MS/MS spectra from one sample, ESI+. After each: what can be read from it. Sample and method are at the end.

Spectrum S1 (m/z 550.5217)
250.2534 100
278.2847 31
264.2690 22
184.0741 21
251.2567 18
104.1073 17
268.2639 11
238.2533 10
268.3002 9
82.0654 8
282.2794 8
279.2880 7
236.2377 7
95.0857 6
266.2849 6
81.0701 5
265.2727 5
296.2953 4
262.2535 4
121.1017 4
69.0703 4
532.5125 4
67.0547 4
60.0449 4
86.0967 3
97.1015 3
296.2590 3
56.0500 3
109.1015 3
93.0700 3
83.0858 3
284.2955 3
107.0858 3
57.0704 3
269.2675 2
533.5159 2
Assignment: C35H68NO3+; most likely C35H67NO3 as [M+H]+. No structure assigned. Retention time: 7.1 min.
Peak assignments: 296.2953 C19H38NO+; 282.2794 C18H36NO+; 278.2847 C19H36N+; 268.3002 C18H38N+; 268.2639 C17H34NO+; 266.2849 C18H36N+; 264.2690 C18H34N+; 262.2535 C18H32N+; 250.2534 C17H32N+; 238.2533 C16H32N+; 236.2377 C16H30N+; 104.1073 C5H14NO+; 95.0857 C7H11+; 82.0654 C5H8N+; 81.0701 C6H9+

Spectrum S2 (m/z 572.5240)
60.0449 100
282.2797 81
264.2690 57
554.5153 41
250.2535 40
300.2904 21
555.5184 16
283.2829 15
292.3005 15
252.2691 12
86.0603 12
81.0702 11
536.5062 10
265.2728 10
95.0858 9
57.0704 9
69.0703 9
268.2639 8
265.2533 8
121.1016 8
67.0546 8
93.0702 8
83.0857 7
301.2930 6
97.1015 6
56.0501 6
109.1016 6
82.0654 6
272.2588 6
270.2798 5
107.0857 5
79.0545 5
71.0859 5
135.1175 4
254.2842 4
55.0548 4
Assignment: Ion formula C34H70NO5+; adduct and structure open. Likely class: Sphingolipids. Retention time: 7.0 min.
Peak assignments: 554.5153 C34H68NO4+ (H2O lost); 536.5062 C34H66NO3+ (2 H2O lost); 300.2904 C18H38NO2+; 292.3005 C20H38N+; 282.2797 C18H36NO+; 272.2588 C16H34NO2+; 270.2798 C17H36NO+; 268.2639 C17H34NO+; 265.2533 C18H33O+; 264.2690 C18H34N+; 254.2842 C17H36N+; 252.2691 C17H34N+; 250.2535 C17H32N+; 135.1175 C10H15+; 121.1016 C9H13+; 109.1016 C8H13+; 107.0857 C8H11+; 97.1015 C7H13+; 95.0858 C7H11+; 93.0702 C7H9+; 86.0603 C4H8NO+; 83.0857 C6H11+; 82.0654 C5H8N+; 81.0702 C6H9+; 79.0545 C6H7+; 71.0859 C5H11+; 69.0703 C5H9+; 67.0546 C5H7+; 60.0449 C2H6NO+; 57.0704 C4H9+; 56.0501 C3H6N+

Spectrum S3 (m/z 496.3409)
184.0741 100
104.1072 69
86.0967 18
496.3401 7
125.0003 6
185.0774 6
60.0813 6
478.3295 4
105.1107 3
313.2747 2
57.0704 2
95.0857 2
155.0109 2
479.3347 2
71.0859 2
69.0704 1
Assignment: lysophosphatidylcholine; LPC 16:0; C24H50NO7P; [M+H]+. The spectrum gives chain length, not branching or attachment site. Retention time: 7.3 min.
Peak assignments: 496.3401 C24H51NO7P+ (precursor); 184.0741 C5H15NO4P+; 125.0003 C2H6O4P+; 104.1072 C5H14NO+; 86.0967 C5H12N+; 60.0813 C3H10N+

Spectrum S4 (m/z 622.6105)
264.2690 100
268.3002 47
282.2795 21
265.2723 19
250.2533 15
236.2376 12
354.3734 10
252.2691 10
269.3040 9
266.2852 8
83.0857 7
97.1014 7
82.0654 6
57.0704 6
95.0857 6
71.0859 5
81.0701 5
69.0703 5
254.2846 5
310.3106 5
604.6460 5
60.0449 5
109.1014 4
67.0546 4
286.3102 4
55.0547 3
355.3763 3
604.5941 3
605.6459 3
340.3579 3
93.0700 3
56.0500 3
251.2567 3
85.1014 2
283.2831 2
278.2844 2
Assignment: C40H80NO3+; most likely C40H79NO3 as [M+H]+. No structure assigned. Likely class: Sphingolipids. Retention time: 6.8 min.
Peak assignments: 354.3734 C23H48NO+; 310.3106 C20H40NO+; 282.2795 C18H36NO+; 268.3002 C18H38N+; 266.2852 C18H36N+; 264.2690 C18H34N+; 254.2846 C17H36N+; 252.2691 C17H34N+; 250.2533 C17H32N+; 236.2376 C16H30N+; 97.1014 C7H13+; 95.0857 C7H11+; 83.0857 C6H11+; 82.0654 C5H8N+; 81.0701 C6H9+; 71.0859 C5H11+; 69.0703 C5H9+; 60.0449 C2H6NO+; 57.0704 C4H9+

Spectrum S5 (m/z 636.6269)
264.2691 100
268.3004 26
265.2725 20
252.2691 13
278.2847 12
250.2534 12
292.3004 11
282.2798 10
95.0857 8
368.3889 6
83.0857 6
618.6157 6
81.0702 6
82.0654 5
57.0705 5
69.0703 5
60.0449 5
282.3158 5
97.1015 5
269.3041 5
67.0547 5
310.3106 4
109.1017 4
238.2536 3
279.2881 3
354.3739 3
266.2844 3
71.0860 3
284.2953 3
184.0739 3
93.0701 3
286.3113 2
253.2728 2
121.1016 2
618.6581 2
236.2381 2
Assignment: Lipid: Cer 18:1;O2/23:0 (C41H81NO3, [M+H]+). Retention time: 7.1 min.
Peak assignments: 368.3889 C24H50NO+; 310.3106 C20H40NO+; 292.3004 C20H38N+; 282.3158 C19H40N+; 282.2798 C18H36NO+; 278.2847 C19H36N+; 268.3004 C18H38N+; 264.2691 C18H34N+; 252.2691 C17H34N+; 250.2534 C17H32N+; 97.1015 C7H13+; 95.0857 C7H11+; 83.0857 C6H11+; 82.0654 C5H8N+; 81.0702 C6H9+; 69.0703 C5H9+; 67.0547 C5H7+; 60.0449 C2H6NO+; 57.0705 C4H9+

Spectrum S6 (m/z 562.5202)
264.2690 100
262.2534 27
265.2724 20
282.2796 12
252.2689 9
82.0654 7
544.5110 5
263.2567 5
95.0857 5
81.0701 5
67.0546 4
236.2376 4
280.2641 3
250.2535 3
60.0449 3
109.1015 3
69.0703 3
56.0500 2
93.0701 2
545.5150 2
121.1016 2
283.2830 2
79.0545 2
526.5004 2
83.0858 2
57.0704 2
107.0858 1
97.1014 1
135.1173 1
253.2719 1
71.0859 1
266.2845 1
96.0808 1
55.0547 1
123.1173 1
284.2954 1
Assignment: Lipid: Cer 18:1;O2/18:2 (C36H67NO3, [M+H]+). Double-bond positions are not determined. Retention time: 6.8 min.
Peak assignments: 544.5110 C36H66NO2+ (H2O lost); 282.2796 C18H36NO+; 264.2690 C18H34N+; 262.2534 C18H32N+; 252.2689 C17H34N+; 95.0857 C7H11+; 82.0654 C5H8N+; 81.0701 C6H9+; 67.0546 C5H7+

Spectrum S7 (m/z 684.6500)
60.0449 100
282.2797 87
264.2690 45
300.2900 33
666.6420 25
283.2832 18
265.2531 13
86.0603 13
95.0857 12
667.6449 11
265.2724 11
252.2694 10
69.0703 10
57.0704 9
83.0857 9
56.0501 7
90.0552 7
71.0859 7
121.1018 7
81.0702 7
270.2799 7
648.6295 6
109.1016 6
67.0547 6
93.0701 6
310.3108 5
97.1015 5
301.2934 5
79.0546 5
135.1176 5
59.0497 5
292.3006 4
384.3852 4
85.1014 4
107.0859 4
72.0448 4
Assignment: Ion formula C42H86NO5+; adduct and structure open. Retention time: 6.9 min.
Peak assignments: 666.6420 C42H84NO4+ (H2O lost); 648.6295 C42H82NO3+ (2 H2O lost); 310.3108 C20H40NO+; 300.2900 C18H38NO2+; 282.2797 C18H36NO+; 270.2799 C17H36NO+; 265.2531 C18H33O+; 264.2690 C18H34N+; 252.2694 C17H34N+; 135.1176 C10H15+; 121.1018 C9H13+; 109.1016 C8H13+; 97.1015 C7H13+; 95.0857 C7H11+; 93.0701 C7H9+; 90.0552 C3H8NO2+; 86.0603 C4H8NO+; 83.0857 C6H11+; 81.0702 C6H9+; 79.0546 C6H7+; 71.0859 C5H11+; 69.0703 C5H9+; 67.0547 C5H7+; 60.0449 C2H6NO+; 59.0497 C3H7O+; 57.0704 C4H9+; 56.0501 C3H6N+

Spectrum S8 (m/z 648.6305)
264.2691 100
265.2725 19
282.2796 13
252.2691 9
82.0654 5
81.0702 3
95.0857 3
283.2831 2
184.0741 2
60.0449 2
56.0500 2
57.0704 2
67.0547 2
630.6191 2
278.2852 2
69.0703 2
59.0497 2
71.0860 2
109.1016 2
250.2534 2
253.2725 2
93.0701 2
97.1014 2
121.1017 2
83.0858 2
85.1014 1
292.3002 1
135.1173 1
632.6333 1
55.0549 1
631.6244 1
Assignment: Level 3: Cer 18:1;O2/24:1 | C42H81NO3 | [M+H]+. Retention time: 7.0 min.
Peak assignments: 282.2796 C18H36NO+; 264.2691 C18H34N+; 252.2691 C17H34N+; 82.0654 C5H8N+

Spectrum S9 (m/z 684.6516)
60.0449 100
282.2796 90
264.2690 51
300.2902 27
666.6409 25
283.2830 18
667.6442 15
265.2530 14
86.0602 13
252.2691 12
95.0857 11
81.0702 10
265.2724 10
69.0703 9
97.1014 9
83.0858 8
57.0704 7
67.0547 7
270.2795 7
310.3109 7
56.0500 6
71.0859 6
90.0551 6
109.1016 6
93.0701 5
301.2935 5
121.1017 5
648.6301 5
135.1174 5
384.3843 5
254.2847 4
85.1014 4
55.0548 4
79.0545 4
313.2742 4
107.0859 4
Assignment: Ion formula C42H86NO5+; adduct and structure open. Retention time: 7.2 min.
Peak assignments: 666.6409 C42H84NO4+ (H2O lost); 648.6301 C42H82NO3+ (2 H2O lost); 384.3843 C24H50NO2+; 310.3109 C20H40NO+; 300.2902 C18H38NO2+; 282.2796 C18H36NO+; 270.2795 C17H36NO+; 265.2530 C18H33O+; 264.2690 C18H34N+; 254.2847 C17H36N+; 252.2691 C17H34N+; 135.1174 C10H15+; 121.1017 C9H13+; 109.1016 C8H13+; 97.1014 C7H13+; 95.0857 C7H11+; 93.0701 C7H9+; 90.0551 C3H8NO2+; 86.0602 C4H8NO+; 85.1014 C6H13+; 83.0858 C6H11+; 81.0702 C6H9+; 71.0859 C5H11+; 69.0703 C5H9+; 67.0547 C5H7+; 60.0449 C2H6NO+; 57.0704 C4H9+; 56.0500 C3H6N+

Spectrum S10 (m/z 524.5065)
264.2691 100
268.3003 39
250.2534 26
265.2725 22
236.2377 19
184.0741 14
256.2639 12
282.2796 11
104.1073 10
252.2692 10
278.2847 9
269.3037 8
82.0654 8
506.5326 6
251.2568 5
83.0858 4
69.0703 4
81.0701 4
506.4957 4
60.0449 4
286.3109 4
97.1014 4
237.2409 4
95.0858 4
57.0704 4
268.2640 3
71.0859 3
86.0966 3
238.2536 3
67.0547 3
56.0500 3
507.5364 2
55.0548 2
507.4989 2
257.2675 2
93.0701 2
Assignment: [M+H]+ of Cer 18:1;O2/15:0, C33H65NO3 (rule-based lipid annotation). Retention time: 7.0 min.
Peak assignments: 506.4957 C33H64NO2+ (H2O lost); 286.3109 C18H40NO+; 282.2796 C18H36NO+; 278.2847 C19H36N+; 268.3003 C18H38N+; 264.2691 C18H34N+; 256.2639 C16H34NO+; 252.2692 C17H34N+; 250.2534 C17H32N+; 236.2377 C16H30N+; 83.0858 C6H11+; 82.0654 C5H8N+; 81.0701 C6H9+; 69.0703 C5H9+; 60.0449 C2H6NO+

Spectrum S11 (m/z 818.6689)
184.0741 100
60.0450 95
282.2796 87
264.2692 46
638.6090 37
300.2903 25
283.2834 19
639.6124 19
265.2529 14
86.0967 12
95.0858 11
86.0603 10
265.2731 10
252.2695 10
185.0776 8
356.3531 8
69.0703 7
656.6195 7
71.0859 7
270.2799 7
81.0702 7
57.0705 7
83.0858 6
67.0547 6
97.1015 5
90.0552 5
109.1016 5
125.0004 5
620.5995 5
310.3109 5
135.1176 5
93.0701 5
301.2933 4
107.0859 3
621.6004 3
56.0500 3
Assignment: Level 3: PC 38:0 | C46H92NO8P | [M+H]+. Retention time: 6.9 min.
Peak assignments: 656.6195 C40H82NO5+; 638.6090 C40H80NO4+; 620.5995 C40H78NO3+; 356.3531 C22H46NO2+; 310.3109 C20H40NO+; 300.2903 C18H38NO2+; 282.2796 C18H36NO+; 270.2799 C17H36NO+; 265.2529 C18H33O+; 264.2692 C18H34N+; 252.2695 C17H34N+; 184.0741 C5H15NO4P+; 135.1176 C10H15+; 125.0004 C2H6O4P+; 109.1016 C8H13+; 97.1015 C7H13+; 95.0858 C7H11+; 93.0701 C7H9+; 90.0552 C3H8NO2+; 86.0967 C5H12N+; 86.0603 C4H8NO+; 83.0858 C6H11+; 81.0702 C6H9+; 71.0859 C5H11+; 69.0703 C5H9+; 67.0547 C5H7+; 60.0450 C2H6NO+; 57.0705 C4H9+

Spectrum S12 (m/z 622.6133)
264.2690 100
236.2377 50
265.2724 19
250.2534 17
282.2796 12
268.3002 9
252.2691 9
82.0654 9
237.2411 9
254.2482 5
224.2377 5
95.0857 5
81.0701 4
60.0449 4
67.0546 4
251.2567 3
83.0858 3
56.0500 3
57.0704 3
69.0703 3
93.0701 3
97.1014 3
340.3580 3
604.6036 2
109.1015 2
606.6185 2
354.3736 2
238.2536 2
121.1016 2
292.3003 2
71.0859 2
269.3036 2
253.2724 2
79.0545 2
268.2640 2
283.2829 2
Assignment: Fragments are those of a ceramide. Mass fits Cer 40:1;O2, C40H79NO3, as [M+H]+. Retention time: 7.3 min.
Peak assignments: 282.2796 C18H36NO+; 268.3002 C18H38N+; 264.2690 C18H34N+; 254.2482 C16H32NO+; 252.2691 C17H34N+; 250.2534 C17H32N+; 236.2377 C16H30N+; 224.2377 C15H30N+; 95.0857 C7H11+; 82.0654 C5H8N+; 81.0701 C6H9+; 60.0449 C2H6NO+

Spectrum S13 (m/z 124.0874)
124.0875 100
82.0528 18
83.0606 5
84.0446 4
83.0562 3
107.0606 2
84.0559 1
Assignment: Ion formula C6H10N3+; adduct and structure open. Retention time: 7.0 min.
Peak assignments: 124.0875 C6H10N3+ (precursor); 107.0606 C6H7N2+ (NH3 lost); 84.0559 C3H6N3+ (C3H4 lost); 83.0606 C4H7N2+ (C2H3N lost)

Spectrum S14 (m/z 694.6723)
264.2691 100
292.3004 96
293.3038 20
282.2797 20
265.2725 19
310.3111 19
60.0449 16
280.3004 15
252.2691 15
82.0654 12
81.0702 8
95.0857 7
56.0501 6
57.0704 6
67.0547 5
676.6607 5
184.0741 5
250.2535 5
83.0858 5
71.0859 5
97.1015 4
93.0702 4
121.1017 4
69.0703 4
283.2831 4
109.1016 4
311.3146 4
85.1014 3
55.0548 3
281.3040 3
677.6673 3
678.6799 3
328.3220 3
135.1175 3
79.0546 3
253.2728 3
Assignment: C44H88NO4+; most likely C44H87NO4 as [M+H]+. No structure assigned. Retention time: 7.3 min.
Peak assignments: 676.6607 C44H86NO3+ (H2O lost); 310.3111 C20H40NO+; 292.3004 C20H38N+; 282.2797 C18H36NO+; 280.3004 C19H38N+; 264.2691 C18H34N+; 252.2691 C17H34N+; 250.2535 C17H32N+; 121.1017 C9H13+; 97.1015 C7H13+; 95.0857 C7H11+; 93.0702 C7H9+; 83.0858 C6H11+; 82.0654 C5H8N+; 81.0702 C6H9+; 71.0859 C5H11+; 69.0703 C5H9+; 67.0547 C5H7+; 60.0449 C2H6NO+; 57.0704 C4H9+; 56.0501 C3H6N+

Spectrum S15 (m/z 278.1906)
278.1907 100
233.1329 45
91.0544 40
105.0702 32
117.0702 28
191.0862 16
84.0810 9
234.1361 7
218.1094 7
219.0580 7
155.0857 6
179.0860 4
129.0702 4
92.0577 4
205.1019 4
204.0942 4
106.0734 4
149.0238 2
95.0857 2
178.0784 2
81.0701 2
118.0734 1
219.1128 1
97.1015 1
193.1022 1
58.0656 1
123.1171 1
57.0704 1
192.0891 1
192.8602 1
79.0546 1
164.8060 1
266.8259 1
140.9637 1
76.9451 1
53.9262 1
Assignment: Neutral formula C20H23N ([M+H]+); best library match Amitriptyline, SMILES CN(C)CCC=C1c2ccccc2CCc2ccccc21. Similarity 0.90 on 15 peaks. Retention time: 7.1 min.
Peak assignments: 278.1907 C20H24N+ (precursor); 233.1329 C18H17+ (C2H7N lost); 218.1094 C17H14+•; 205.1019 C16H13+ (*C=C1c2ccccc2CCc2ccccc21); 193.1022 C15H13+ (C5H11N lost); 191.0862 C15H11+ (C5H13N lost); 179.0860 C14H11+ (C6H13N lost); 155.0857 C12H11+; 129.0702 C10H9+; 117.0702 C9H9+; 105.0702 C8H9+; 91.0544 C7H7+ benzyl/tropylium; 84.0810 C5H10N+; 58.0656 C3H8N+ dimethyliminium

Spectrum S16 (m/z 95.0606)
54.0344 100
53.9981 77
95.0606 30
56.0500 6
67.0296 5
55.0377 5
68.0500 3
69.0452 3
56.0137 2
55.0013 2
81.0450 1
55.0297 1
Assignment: Ion formula C5H7N2+; adduct and structure open. Retention time: 7.1 min.
Peak assignments: 95.0606 C5H7N2+ (precursor); 67.0296 C3H3N2+ (C2H4 lost); 56.0500 C3H6N+ (C2HN lost); 54.0344 C3H4N+ (C2H3N lost)

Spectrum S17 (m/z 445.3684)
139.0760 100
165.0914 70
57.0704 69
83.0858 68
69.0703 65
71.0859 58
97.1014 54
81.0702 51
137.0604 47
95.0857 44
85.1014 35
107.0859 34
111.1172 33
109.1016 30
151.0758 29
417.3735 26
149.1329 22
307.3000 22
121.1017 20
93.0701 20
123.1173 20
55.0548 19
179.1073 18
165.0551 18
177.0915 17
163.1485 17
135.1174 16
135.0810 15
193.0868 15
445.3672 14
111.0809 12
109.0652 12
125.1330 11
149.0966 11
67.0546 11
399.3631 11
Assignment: Ion formula C29H49O3+; adduct and structure open. Retention time: 7.1 min.
Peak assignments: 445.3672 C29H49O3+ (precursor); 417.3735 C28H49O2+ (CO lost); 399.3631 C28H47O+ (CH2O2 lost); 307.3000 C21H39O+; 193.0868 C11H13O3+; 179.1073 C11H15O2+; 177.0915 C11H13O2+; 165.0914 C10H13O2+; 165.0551 C9H9O3+; 163.1485 C12H19+; 151.0758 C9H11O2+; 149.1329 C11H17+; 149.0966 C10H13O+; 139.0760 C8H11O2+; 137.0604 C8H9O2+; 135.1174 C10H15+; 135.0810 C9H11O+; 125.1330 C9H17+; 123.1173 C9H15+; 121.1017 C9H13+; 111.1172 C8H15+; 111.0809 C7H11O+; 109.1016 C8H13+; 109.0652 C7H9O+; 107.0859 C8H11+; 97.1014 C7H13+; 95.0857 C7H11+; 93.0701 C7H9+; 85.1014 C6H13+; 83.0858 C6H11+; 81.0702 C6H9+; 71.0859 C5H11+; 69.0703 C5H9+; 67.0546 C5H7+; 57.0704 C4H9+; 55.0548 C4H7+

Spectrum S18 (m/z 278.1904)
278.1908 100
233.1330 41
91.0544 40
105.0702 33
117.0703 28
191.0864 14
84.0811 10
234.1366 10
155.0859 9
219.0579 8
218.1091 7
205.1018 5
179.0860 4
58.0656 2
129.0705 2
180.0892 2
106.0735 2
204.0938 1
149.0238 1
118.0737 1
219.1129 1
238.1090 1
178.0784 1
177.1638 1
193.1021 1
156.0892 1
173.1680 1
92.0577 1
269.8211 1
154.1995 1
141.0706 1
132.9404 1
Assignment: Ion formula C20H24N+; adduct and structure open. Retention time: 6.8 min.
Peak assignments: 278.1908 C20H24N+ (precursor); 233.1330 C18H17+ (C2H7N lost); 218.1091 C17H14+•; 205.1018 C16H13+ (C4H11N lost); 191.0864 C15H11+ (C5H13N lost); 179.0860 C14H11+ (C6H13N lost); 155.0859 C12H11+; 129.0705 C10H9+; 117.0703 C9H9+; 105.0702 C8H9+; 91.0544 C7H7+; 84.0811 C5H10N+; 58.0656 C3H8N+

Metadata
Source: Mus musculus
Mass spectrometer: Q-Exactive
Run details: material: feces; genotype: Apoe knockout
Dataset: ApoEKO IHC mousegut
